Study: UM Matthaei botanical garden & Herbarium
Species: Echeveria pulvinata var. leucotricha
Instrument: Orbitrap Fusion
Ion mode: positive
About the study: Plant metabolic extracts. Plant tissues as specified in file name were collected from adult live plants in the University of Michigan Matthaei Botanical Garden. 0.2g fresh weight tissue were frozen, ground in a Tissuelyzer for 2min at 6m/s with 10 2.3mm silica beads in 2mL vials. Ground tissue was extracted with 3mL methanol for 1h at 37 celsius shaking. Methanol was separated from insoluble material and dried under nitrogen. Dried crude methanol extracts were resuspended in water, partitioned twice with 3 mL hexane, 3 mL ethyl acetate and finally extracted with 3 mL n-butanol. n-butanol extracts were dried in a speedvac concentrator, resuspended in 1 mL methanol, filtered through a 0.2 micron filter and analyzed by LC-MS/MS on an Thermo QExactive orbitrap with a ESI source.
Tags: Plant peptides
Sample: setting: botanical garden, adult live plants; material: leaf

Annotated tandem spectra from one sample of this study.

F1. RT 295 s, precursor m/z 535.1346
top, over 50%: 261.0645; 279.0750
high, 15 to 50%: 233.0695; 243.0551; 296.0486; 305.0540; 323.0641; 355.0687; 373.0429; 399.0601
Not annotated.

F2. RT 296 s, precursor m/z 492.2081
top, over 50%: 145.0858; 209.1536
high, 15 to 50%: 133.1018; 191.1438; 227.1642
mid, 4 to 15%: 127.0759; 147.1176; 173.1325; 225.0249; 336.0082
Best formula C21H30O12 as [M+NH4]+; not identified further.
Fragment ions: 127.0759 C7H11O2+; 133.1018 C10H13+; 145.0858 C7H13O3+; 147.1176 C11H15+; 173.1325 C13H17+; 191.1438 C13H19O+; 209.1536 C13H21O2+; 225.0249 C6H9O9+; 227.1642 C13H23O3+

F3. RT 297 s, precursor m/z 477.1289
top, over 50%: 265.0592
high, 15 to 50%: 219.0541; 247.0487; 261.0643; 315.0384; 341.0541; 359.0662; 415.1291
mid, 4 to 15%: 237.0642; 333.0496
Best formula C18H17FN8O7 as [M+H]+; not identified further.
Fragment ions: 333.0496 C11H6FN8O4+; 359.0662 C13H8FN8O4+; 415.1291 C17H16FN8O4+ (CH2O3 lost)

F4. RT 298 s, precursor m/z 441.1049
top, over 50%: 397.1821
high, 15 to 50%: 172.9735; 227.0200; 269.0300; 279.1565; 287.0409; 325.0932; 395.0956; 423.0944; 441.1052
Not annotated.

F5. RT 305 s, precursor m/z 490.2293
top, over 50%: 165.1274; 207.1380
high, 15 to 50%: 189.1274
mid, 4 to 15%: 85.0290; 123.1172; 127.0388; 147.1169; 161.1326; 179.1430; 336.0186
C22H36NO11+; most likely C22H32O11 as [M+NH4]+. No structure assigned.
Fragment ions: 85.0290 C4H5O2+; 123.1172 C9H15+; 127.0388 C6H7O3+; 147.1169 C11H15+; 161.1326 C12H17+; 165.1274 C11H17O+; 179.1430 C12H19O+; 189.1274 C13H17O+; 207.1380 C13H19O2+

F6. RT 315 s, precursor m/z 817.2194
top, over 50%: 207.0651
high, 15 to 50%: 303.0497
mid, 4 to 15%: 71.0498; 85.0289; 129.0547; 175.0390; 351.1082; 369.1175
Composition C38H41O20+; not identified further. Likely class: Flavonoids.
Fragment ions: 71.0498 C4H7O+; 85.0289 C4H5O2+; 129.0547 C6H9O3+; 175.0390 C10H7O3+; 207.0651 C11H11O4+; 303.0497 C15H11O7+; 351.1082 C17H19O8+

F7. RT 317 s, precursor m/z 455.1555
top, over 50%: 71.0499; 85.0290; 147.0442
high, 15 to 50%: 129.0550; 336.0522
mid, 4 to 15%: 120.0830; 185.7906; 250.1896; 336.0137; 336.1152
Composition C21H27O11+; not identified further.
Ranked candidates for C21H28O12 [M+H-H2O]+: 13% CC1OC(OCC2OC(OC(=O)C=Cc3ccc(O)cc3)C(O)C(O)C2O)C(O)C(O)C1O; 87% something else
Fragment ions: 71.0499 C4H7O+; 85.0290 C4H5O2+; 129.0550 C6H9O3+; 147.0442 C9H7O2+

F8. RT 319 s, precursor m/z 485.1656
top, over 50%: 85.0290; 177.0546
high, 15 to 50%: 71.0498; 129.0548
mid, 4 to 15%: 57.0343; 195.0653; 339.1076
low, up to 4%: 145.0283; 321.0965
Composition C22H29O12+; not identified further.
Fragment ions: 57.0343 C3H5O+; 71.0498 C4H7O+; 85.0290 C4H5O2+; 129.0548 C6H9O3+; 177.0546 C10H9O3+; 195.0653 C10H11O4+; 339.1076 C16H19O8+

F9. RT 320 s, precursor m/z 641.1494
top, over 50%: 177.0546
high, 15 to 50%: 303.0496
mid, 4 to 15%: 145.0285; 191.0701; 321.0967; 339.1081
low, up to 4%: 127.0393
Composition C31H29O15+; not identified further. Likely class: Flavonoids.
Fragment ions: 145.0285 C9H5O2+; 177.0546 C10H9O3+; 191.0701 C11H11O3+; 321.0967 C16H17O7+; 339.1081 C16H19O8+

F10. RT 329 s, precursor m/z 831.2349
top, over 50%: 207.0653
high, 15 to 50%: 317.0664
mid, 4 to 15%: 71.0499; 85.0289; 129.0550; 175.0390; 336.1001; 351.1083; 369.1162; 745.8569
C39H43O20+; most likely C39H42O20 as [M+H]+. No structure assigned. Likely class: Flavonoids.
Ranked candidates for C39H42O20 [M+H]+: 7% COc1cc(-c2oc3cc(O)cc(O)c3c(=O)c2OC2OC(COC3OC(C)C(O)C(O)C3O)C(O)C(O)C2OC(=O)C=Cc2cc(OC)c(O)c(OC)c2)ccc1O (in silico); 6% COc1cc(-c2oc3cc(O)cc(O)c3c(=O)c2OC2OC(COC(=O)C=Cc3cc(OC)c(O)c(OC)c3)C(O)C(O)C2OC2OC(C)C(O)C(O)C2O)ccc1O (in silico); 87% something else
Fragment ions: 71.0499 C4H7O+; 85.0289 C4H5O2+; 129.0550 C6H9O3+; 175.0390 C10H7O3+; 207.0653 C11H11O4+; 317.0664 C16H13O7+; 351.1083 C17H19O8+

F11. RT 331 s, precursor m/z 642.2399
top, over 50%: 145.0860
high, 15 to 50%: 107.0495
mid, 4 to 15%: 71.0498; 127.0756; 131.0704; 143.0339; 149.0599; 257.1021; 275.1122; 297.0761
C29H40NO15+; most likely C29H36O15 as [M+NH4]+. No structure assigned.
Fragment ions: 71.0498 C4H7O+; 107.0495 C7H7O+; 127.0756 C7H11O2+; 131.0704 C6H11O3+; 143.0339 C6H7O4+; 145.0860 C7H13O3+; 149.0599 C9H9O2+; 257.1021 C12H17O6+; 275.1122 C12H19O7+; 297.0761 C17H13O5+

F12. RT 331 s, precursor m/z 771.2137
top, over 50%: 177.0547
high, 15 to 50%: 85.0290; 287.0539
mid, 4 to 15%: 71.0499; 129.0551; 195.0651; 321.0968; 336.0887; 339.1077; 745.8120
Composition C37H39O18+; not identified further.
Fragment ions: 71.0499 C4H7O+; 85.0290 C4H5O2+; 129.0551 C6H9O3+; 177.0547 C10H9O3+; 195.0651 C10H11O4+; 321.0968 C16H17O7+; 339.1077 C16H19O8+

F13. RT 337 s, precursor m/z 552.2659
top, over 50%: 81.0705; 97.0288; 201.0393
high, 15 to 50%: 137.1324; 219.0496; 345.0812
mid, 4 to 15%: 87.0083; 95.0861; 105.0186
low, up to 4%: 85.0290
C24H42NO13+; most likely C24H38O13 as [M+NH4]+. No structure assigned.
Fragment ions: 81.0705 C6H9+; 87.0083 C3H3O3+; 95.0861 C7H11+; 97.0288 C5H5O2+; 105.0186 C3H5O4+; 137.1324 C10H17+; 201.0393 C8H9O6+; 219.0496 C8H11O7+

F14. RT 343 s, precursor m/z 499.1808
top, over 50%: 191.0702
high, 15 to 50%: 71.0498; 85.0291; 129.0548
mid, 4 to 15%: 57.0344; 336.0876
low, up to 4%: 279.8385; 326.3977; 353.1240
Composition C23H31O12+; not identified further.
Fragment ions: 57.0344 C3H5O+; 71.0498 C4H7O+; 85.0291 C4H5O2+; 129.0548 C6H9O3+; 191.0702 C11H11O3+

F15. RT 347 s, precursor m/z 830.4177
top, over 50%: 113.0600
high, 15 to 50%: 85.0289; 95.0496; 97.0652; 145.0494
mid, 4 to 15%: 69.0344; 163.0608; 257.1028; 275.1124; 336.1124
C40H64NO17+; most likely C40H60O17 as [M+NH4]+. No structure assigned. Likely class: Steroids and steroid derivatives.
Fragment ions: 69.0344 C4H5O+; 85.0289 C4H5O2+; 95.0496 C6H7O+; 97.0652 C6H9O+; 113.0600 C6H9O2+; 145.0494 C6H9O4+; 163.0608 C6H11O5+; 257.1028 C12H17O6+; 275.1124 C12H19O7+

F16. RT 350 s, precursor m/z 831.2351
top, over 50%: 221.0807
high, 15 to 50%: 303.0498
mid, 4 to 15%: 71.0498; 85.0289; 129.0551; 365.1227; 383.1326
Composition C39H43O20+; not identified further.
Fragment ions: 71.0498 C4H7O+; 85.0289 C4H5O2+; 129.0551 C6H9O3+; 221.0807 C12H13O4+; 303.0498 C15H11O7+

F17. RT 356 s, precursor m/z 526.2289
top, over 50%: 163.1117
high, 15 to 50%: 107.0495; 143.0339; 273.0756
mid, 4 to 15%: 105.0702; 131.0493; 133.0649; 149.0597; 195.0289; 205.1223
C25H36NO11+; most likely C25H32O11 as [M+NH4]+. No structure assigned.
Fragment ions: 105.0702 C8H9+; 107.0495 C7H7O+; 131.0493 C9H7O+; 133.0649 C9H9O+; 143.0339 C6H7O4+; 149.0597 C9H9O2+; 163.1117 C11H15O+; 195.0289 C9H7O5+; 205.1223 C13H17O2+; 273.0756 C15H13O5+

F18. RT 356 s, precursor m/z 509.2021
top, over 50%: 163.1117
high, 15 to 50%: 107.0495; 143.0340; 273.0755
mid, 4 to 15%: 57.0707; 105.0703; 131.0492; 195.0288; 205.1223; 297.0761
C25H33O11+; most likely C25H32O11 as [M+H]+. No structure assigned.
Fragment ions: 57.0707 C4H9+; 105.0703 C8H9+; 107.0495 C7H7O+; 131.0492 C9H7O+; 143.0340 C6H7O4+; 163.1117 C11H15O+; 195.0288 C9H7O5+; 205.1223 C13H17O2+; 273.0755 C15H13O5+

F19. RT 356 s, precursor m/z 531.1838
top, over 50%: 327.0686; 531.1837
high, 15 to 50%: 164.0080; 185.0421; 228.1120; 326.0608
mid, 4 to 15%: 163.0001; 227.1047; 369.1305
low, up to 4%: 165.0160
C25H32NaO11+; most likely C25H32O11 as [M+Na]+. No structure assigned.
Fragment ions: 163.0001 C6H4NaO4+; 164.0080 C6H5NaO4+•; 165.0160 C6H6NaO4+; 185.0421 C6H10NaO5+; 227.1047 C13H16NaO2+; 228.1120 C13H17NaO2+•; 326.0608 C12H15NaO9+•; 327.0686 C12H16NaO9+; 369.1305 C19H22NaO6+; 531.1837 C25H32NaO11+ (precursor)

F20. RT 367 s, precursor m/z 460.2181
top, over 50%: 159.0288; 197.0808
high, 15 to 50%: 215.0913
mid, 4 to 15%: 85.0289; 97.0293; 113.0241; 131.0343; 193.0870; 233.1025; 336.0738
C21H34NO10+; most likely C21H30O10 as [M+NH4]+. No structure assigned.
Fragment ions: 85.0289 C4H5O2+; 97.0293 C5H5O2+; 113.0241 C5H5O3+; 131.0343 C5H7O4+; 159.0288 C6H7O5+; 193.0870 C11H13O3+; 197.0808 C10H13O4+; 215.0913 C10H15O5+; 233.1025 C10H17O6+

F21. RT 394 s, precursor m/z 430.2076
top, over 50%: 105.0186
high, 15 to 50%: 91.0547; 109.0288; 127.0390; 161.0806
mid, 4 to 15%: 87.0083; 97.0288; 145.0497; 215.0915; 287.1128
C20H32NO9+; most likely C20H28O9 as [M+NH4]+. No structure assigned.
Fragment ions: 87.0083 C3H3O3+; 91.0547 C7H7+; 97.0288 C5H5O2+; 105.0186 C3H5O4+; 109.0288 C6H5O2+; 127.0390 C6H7O3+; 145.0497 C6H9O4+; 161.0806 C7H13O4+; 215.0915 C10H15O5+; 287.1128 C13H19O7+

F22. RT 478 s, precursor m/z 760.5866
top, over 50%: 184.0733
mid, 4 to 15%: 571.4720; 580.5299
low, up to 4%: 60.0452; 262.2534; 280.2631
PC 34:1, C42H82NO8P, [M+H]+; phosphatidylcholine by its class-specific fragments. Only the total of carbons and double bonds is known.
Fragment ions: 184.0733 C5H15NO4P+; 580.5299 C36H70NO4+
